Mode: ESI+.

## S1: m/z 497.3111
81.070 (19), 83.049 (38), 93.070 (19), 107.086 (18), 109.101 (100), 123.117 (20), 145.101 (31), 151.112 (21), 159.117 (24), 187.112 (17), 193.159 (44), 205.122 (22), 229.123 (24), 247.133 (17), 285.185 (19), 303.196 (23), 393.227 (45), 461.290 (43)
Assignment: The ion is C27H45O8+. (p = 0.98). Retention time: 10.2 min.
Peaks:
461.290 C27H41O6+ (2 H2O lost)
393.227 C22H33O6+ (C5H12O2 lost)
303.196 C19H27O3+ (C8H18O5 lost)
247.133 C15H19O3+
229.123 C15H17O2+
205.122 C13H17O2+
193.159 C13H21O+
187.112 C13H15O+
159.117 C12H15+
151.112 C10H15O+
123.117 C9H15+
109.101 C8H13+
107.086 C8H11+
93.070 C7H9+
83.049 C5H7O+
81.070 C6H9+

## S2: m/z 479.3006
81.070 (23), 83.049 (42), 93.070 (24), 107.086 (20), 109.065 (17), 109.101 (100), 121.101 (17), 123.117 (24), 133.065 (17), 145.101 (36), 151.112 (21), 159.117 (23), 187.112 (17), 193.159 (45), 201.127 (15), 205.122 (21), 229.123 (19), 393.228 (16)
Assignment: The ion is C27H43O7+. (p = 1.00). Retention time: 10.2 min.
Peaks:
393.228 C22H33O6+ (C5H10O lost)
229.123 C15H17O2+
205.122 C13H17O2+
201.127 C14H17O+
193.159 C13H21O+
187.112 C13H15O+
159.117 C12H15+
151.112 C10H15O+
133.065 C9H9O+
123.117 C9H15+
121.101 C9H13+
109.101 C8H13+
109.065 C7H9O+
107.086 C8H11+
93.070 C7H9+
83.049 C5H7O+
81.070 C6H9+

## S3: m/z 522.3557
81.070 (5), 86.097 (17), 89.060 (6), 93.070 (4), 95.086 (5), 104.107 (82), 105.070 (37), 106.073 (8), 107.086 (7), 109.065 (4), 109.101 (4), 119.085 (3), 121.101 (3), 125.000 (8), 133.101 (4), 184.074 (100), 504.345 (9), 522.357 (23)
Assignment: Lipid: LPC 18:1 (C26H52NO7P, [M+H]+). Double-bond position and branching are not determined. Retention time: 10.2 min.
Peaks:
522.357 C26H53NO7P+ (precursor)
504.345 C26H51NO6P+ (H2O lost)
184.074 C5H15NO4P+
125.000 C2H6O4P+
109.101 C8H13+
107.086 C8H11+
105.070 C8H9+
104.107 C5H14NO+
95.086 C7H11+
86.097 C5H12N+
81.070 C6H9+

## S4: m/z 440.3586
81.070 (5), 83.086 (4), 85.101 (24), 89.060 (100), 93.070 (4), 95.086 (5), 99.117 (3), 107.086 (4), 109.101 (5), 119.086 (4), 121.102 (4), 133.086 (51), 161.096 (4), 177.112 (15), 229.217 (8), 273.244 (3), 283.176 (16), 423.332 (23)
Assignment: Ion C22H50NO7+, likely [M+NH4]+ of C22H46O7; structure open. Class: Organooxygen compounds. (p = 0.99). Retention time: 10.2 min.
Candidates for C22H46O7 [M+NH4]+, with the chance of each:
CCCCCCCCCCOCCOCCOCCOCCOCCOCCO, p=44%
CC(C)CCCCCCCOCCOCCOCCOCCOCCOCCO, p=5%
not listed, p=51%
Peaks:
423.332 C22H47O7+ (NH3 lost)
283.176 C12H27O7+ (C10H23N lost)
229.217 C14H29O2+
177.112 C8H17O4+
161.096 C11H13O+
109.101 C8H13+
107.086 C8H11+
95.086 C7H11+
89.060 C4H9O2+
85.101 C6H13+
83.086 C6H11+
81.070 C6H9+

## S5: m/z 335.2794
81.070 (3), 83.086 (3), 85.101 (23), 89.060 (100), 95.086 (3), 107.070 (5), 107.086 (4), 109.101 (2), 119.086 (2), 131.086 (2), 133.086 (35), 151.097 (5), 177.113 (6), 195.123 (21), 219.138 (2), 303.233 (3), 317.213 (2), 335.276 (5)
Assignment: Ion C18H39O5+, likely [M+H]+ of C18H38O5; structure open. Class: Organooxygen compounds. (p = 0.98). Retention time: 10.3 min.
Candidates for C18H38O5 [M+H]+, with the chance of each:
2-[2-[2-(2-decoxyethoxy)ethoxy]ethoxy]ethanol, CCCCCCCCCCOCCOCCOCCOCCO, p=30%
2-[2-[2-[2-(3-methylnonoxy)ethoxy]ethoxy]ethoxy]ethanol, CCCCCCC(C)CCOCCOCCOCCOCCO, p=7%
2-[2-[2-[2-(8-methylnonoxy)ethoxy]ethoxy]ethoxy]ethanol, CC(C)CCCCCCCOCCOCCOCCOCCO, p=6%
2-[2-[2-[2-(7-methylnonoxy)ethoxy]ethoxy]ethoxy]ethanol, CCC(C)CCCCCCOCCOCCOCCOCCO, p=3%
not listed, p=54%
Peaks:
335.276 C18H39O5+ (precursor)
195.123 C8H19O5+ (C10H20 lost)
151.097 C6H15O4+ (C12H24O lost)
107.070 C4H11O3+
85.101 C6H13+

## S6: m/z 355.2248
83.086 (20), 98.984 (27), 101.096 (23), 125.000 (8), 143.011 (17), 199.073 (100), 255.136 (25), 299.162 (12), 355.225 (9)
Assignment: Ion C16H36O6P+, likely [M+H]+ of C16H35O6P; structure open. Class: Organic phosphoric acids and derivatives. (p = 0.99). Retention time: 10.3 min.
Candidates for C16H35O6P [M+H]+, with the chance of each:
CCCCOCCOP(=O)(OCCCC)OCCOCCCC (in silico), p=22%
not listed, p=78%
Peaks:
355.225 C16H36O6P+ (precursor)
299.162 C12H28O6P+ (C4H8 lost)
255.136 C10H24O5P+ (C6H12O lost)
199.073 C6H16O5P+ (C10H20O lost)
143.011 C2H8O5P+
125.000 C2H6O4P+
101.096 C6H13O+
98.984 H4O4P+
83.086 C6H11+

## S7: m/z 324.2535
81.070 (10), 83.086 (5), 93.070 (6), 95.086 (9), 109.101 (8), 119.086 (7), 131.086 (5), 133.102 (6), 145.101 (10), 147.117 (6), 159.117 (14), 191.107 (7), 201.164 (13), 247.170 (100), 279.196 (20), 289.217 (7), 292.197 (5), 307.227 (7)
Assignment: The ion is C19H34NO3+. (p = 1.00). Retention time: 10.3 min.
Peaks:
307.227 C19H31O3+ (NH3 lost)
289.217 C19H29O2+ (H2O + NH3 lost)
279.196 C17H27O3+ (C2H7N lost)
247.170 C16H23O2+ (C3H11NO lost)
159.117 C12H15+ (C7H19NO3 lost)
147.117 C11H15+ (C8H19NO3 lost)
131.086 C10H11+ (C9H23NO3 lost)
119.086 C9H11+
109.101 C8H13+
95.086 C7H11+
93.070 C7H9+
83.086 C6H11+
81.070 C6H9+

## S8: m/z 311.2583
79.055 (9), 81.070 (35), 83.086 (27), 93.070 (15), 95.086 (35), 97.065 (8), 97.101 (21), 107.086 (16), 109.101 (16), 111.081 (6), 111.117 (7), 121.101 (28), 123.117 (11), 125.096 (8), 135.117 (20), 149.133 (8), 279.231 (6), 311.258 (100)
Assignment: The ion is C19H35O3+. Class: Glycerolipids. (p = 1.00). Retention time: 10.3 min.
Peaks:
311.258 C19H35O3+ (precursor)
279.231 C18H31O2+ (CH4O lost)
149.133 C11H17+ (C8H18O3 lost)
135.117 C10H15+ (C9H20O3 lost)
125.096 C8H13O+ (C11H22O2 lost)
123.117 C9H15+ (C10H20O3 lost)
121.101 C9H13+ (C10H22O3 lost)
111.117 C8H15+
111.081 C7H11O+
109.101 C8H13+
107.086 C8H11+
97.101 C7H13+
97.065 C6H9O+
95.086 C7H11+
93.070 C7H9+
83.086 C6H11+
81.070 C6H9+
79.055 C6H7+

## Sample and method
Source given for the study: Ocean Environmental Samples
Mass spectrometer: Q Exactive
Study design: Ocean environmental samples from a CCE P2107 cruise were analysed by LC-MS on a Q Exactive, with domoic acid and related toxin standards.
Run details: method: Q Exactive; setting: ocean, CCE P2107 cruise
Dataset: 220420 CCEP2107JA EnvMetabOrbi
Keywords: Ocean
